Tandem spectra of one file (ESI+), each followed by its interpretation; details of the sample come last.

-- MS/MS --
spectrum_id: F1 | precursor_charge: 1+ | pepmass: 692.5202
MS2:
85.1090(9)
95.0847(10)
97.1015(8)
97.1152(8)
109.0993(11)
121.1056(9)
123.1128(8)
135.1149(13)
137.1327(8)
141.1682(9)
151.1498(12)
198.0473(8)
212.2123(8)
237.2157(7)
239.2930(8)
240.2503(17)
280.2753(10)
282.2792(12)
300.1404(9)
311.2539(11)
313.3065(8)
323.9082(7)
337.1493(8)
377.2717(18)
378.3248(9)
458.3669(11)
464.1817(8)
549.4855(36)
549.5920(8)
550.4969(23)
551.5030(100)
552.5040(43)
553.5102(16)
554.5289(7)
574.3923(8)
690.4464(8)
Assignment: phosphatidylethanolamine; PE 32:0; C37H74NO8P; [M+H]+. Observed at 8.1 min.
Annotated peaks: 95.0847: C7H11+; 97.1015: C7H13+; 137.1327: C10H17+; 282.2792: C18H36NO+; 549.4855: C35H65O4+ (loss of C2H10NO4P); 550.4969: C31H69NO4P+ (loss of C6H6O4); 551.5030: C35H67O4+ (loss of C2H8NO4P)

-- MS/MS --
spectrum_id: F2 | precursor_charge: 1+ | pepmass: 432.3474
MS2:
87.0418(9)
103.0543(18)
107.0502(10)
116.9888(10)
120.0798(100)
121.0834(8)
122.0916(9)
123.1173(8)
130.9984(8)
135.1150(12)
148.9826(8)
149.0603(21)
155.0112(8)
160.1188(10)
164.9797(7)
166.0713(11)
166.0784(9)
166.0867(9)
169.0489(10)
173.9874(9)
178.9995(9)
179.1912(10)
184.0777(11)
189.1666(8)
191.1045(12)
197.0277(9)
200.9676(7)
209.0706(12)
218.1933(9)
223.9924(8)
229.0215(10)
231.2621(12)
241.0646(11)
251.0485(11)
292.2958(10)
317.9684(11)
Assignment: The ion is C27H46NO3+. Estimated probability 0.98. Observed at 9.5 min.
Annotated peaks: 103.0543: C8H7+; 107.0502: C7H7O+; 120.0798: C8H10N+; 123.1173: C9H15+; 149.0603: C9H9O2+; 166.0867: C9H12NO2+

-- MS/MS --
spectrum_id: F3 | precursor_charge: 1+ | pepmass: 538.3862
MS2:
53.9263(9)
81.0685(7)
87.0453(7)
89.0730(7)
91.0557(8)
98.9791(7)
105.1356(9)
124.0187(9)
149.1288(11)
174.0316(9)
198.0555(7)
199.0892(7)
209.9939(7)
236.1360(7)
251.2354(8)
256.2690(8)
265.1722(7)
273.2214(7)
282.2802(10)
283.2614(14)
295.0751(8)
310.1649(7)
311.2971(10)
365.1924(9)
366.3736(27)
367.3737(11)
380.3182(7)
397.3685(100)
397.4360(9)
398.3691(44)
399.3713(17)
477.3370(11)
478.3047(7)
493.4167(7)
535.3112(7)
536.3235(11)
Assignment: Lipid: LPE 22:0 (C27H56NO7P, [M+H]+). Observed at 8.8 min.
Annotated peaks: 87.0453: C4H7O2+; 174.0316: C6H9NO3P+; 251.2354: C17H31O+; 273.2214: C19H29O+; 282.2802: C18H36NO+; 283.2614: C18H35O2+; 311.2971: C20H39O2+; 366.3736: C24H48NO+ (loss of C3H9O6P); 397.3685: C25H49O3+ (loss of C2H8NO4P); 477.3370: C25H50O6P+ (loss of C2H7NO)

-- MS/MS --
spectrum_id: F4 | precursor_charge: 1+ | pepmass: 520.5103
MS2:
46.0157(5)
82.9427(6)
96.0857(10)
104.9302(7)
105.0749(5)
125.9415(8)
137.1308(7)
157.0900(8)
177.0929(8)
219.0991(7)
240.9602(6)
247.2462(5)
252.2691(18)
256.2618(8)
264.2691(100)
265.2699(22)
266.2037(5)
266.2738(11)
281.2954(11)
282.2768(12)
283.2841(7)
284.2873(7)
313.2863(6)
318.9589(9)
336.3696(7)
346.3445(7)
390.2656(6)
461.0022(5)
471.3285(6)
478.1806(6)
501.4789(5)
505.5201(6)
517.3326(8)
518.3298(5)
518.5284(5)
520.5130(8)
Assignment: Head-group and chain ions give ceramide: Cer 18:1;O2/16:0, C34H67NO3, [M+H-H2O]+. Double-bond positions are not determined. Observed at 12.5 min.
Annotated peaks: 252.2691: C17H34N+; 256.2618: C16H34NO+; 264.2691: C18H34N+; 346.3445: C24H44N+ (loss of C10H22O2); 520.5130: C34H66NO2+ (precursor)

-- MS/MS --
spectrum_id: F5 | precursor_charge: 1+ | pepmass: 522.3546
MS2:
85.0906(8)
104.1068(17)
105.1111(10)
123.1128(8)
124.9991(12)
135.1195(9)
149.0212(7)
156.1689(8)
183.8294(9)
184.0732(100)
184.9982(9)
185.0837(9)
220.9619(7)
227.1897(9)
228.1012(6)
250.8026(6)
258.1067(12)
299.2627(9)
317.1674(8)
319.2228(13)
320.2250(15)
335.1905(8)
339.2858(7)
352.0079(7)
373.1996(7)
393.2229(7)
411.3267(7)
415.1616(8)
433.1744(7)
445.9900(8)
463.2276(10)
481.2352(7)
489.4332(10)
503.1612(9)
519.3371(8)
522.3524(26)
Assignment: Lipid: LPC 18:1 (C26H52NO7P, [M+H]+). Observed at 6.9 min.
Annotated peaks: 104.1068: C5H14NO+; 124.9991: C2H6O4P+; 184.0732: C5H15NO4P+; 522.3524: C26H53NO7P+ (precursor)

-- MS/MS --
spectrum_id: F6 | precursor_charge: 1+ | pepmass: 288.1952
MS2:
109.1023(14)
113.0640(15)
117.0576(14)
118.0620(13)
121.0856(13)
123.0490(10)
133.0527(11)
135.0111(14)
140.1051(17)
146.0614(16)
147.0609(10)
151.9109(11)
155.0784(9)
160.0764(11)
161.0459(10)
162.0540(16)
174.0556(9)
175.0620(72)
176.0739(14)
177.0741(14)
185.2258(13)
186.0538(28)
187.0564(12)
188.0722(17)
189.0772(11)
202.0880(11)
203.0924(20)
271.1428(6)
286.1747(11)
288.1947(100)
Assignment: The ion is C18H26NO2+. Likely class: Quinolines and derivatives. Estimated probability 0.90. Observed at 8.7 min.
Annotated peaks: 109.1023: C8H13+ (loss of C10H13NO2); 146.0614: C9H8NO+ (loss of C9H18O); 160.0764: C10H10NO+ (loss of C8H16O); 162.0540: C9H8NO2+ (loss of C9H18); 174.0556: C10H8NO2+ (loss of C8H18); 188.0722: C11H10NO2+ (loss of C7H16); 202.0880: C12H12NO2+ (loss of C6H14); 288.1947: C18H26NO2+ (precursor)

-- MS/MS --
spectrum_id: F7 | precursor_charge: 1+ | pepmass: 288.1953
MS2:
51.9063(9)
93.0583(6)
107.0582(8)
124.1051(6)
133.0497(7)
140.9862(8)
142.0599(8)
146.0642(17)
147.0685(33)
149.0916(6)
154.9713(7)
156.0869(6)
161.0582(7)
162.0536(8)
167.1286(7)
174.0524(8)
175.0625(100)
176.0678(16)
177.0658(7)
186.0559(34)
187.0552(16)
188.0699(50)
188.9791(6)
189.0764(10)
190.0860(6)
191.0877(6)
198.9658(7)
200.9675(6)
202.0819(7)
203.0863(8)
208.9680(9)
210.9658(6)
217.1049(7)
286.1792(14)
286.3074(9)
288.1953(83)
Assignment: The ion is C18H26NO2+. Likely class: Quinolines and derivatives. Estimated probability 0.97. Observed at 9.8 min.
Annotated peaks: 188.0699: C11H10NO2+ (loss of C7H16); 190.0860: C11H12NO2+ (loss of C7H14); 288.1953: C18H26NO2+ (precursor)

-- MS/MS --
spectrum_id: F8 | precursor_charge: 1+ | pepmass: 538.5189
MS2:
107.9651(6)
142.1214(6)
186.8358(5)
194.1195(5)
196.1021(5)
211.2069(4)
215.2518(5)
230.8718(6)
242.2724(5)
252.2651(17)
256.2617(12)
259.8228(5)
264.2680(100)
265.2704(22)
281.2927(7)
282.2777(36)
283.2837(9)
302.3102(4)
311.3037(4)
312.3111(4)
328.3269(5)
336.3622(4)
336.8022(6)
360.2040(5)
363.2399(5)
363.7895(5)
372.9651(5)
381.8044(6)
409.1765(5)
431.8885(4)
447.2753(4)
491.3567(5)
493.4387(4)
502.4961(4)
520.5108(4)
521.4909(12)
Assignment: Cer 18:1;O2/16:0, C34H67NO3, [M+H]+; ceramide by its class-specific fragments. Observed at 12.5 min.
Annotated peaks: 142.1214: C8H16NO+; 211.2069: C14H27O+; 256.2617: C16H34NO+; 264.2680: C18H34N+; 282.2777: C18H36NO+; 336.3622: C23H46N+; 502.4961: C34H64NO+ (loss of 2 H2O); 520.5108: C34H66NO2+ (loss of H2O); 521.4909: C34H65O3+ (loss of NH3)

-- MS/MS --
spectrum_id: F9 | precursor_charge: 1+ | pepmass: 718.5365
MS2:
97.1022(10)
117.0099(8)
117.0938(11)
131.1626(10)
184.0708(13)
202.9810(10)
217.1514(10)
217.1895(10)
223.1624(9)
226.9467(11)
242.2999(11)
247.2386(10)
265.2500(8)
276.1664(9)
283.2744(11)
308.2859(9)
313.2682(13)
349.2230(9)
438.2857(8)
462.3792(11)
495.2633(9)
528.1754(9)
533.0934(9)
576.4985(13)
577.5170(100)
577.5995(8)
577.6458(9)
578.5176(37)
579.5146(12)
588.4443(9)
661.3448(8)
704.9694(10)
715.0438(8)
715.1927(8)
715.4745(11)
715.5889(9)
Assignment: The ion is C39H77NO8P+. Likely class: Glycerophospholipids. Estimated probability 0.99. Observed at 11.8 min.
Annotated peaks: 97.1022: C7H13+; 576.4985: C36H66NO4+ (loss of C3H11O4P); 577.5170: C37H69O4+ (loss of C2H8NO4P)

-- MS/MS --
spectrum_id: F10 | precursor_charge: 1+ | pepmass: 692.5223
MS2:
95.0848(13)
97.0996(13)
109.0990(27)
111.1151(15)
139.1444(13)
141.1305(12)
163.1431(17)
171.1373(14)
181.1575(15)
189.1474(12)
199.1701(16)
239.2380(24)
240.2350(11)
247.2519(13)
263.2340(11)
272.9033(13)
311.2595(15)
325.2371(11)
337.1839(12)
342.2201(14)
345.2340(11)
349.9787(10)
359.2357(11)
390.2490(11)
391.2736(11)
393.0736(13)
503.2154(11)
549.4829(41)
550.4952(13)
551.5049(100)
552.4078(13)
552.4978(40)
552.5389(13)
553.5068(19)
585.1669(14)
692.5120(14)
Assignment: Fragments are those of a phosphatidylethanolamine. Mass fits PE 32:0, C37H74NO8P, as [M+H]+. Observed at 7.6 min.
Annotated peaks: 95.0848: C7H11+; 171.1373: C10H19O2+; 181.1575: C12H21O+; 189.1474: C10H21O3+; 199.1701: C12H23O2+; 239.2380: C16H31O+; 311.2595: C19H35O3+; 325.2371: C19H33O4+; 550.4952: C31H69NO4P+ (loss of C6H6O4); 551.5049: C35H67O4+ (loss of C2H8NO4P); 552.4978: C34H66NO4+ (loss of C3H9O4P)

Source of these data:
Source given for the study: Homo sapiens
Acquired on: maXis
Preparation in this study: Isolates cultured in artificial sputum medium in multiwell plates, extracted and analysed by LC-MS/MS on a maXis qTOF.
This injection: medium: artificial sputum medium; material: culture
Project: CF Strains ASM Media
Tags: Cystic Fibrosis, isolates, pathogen
Accession: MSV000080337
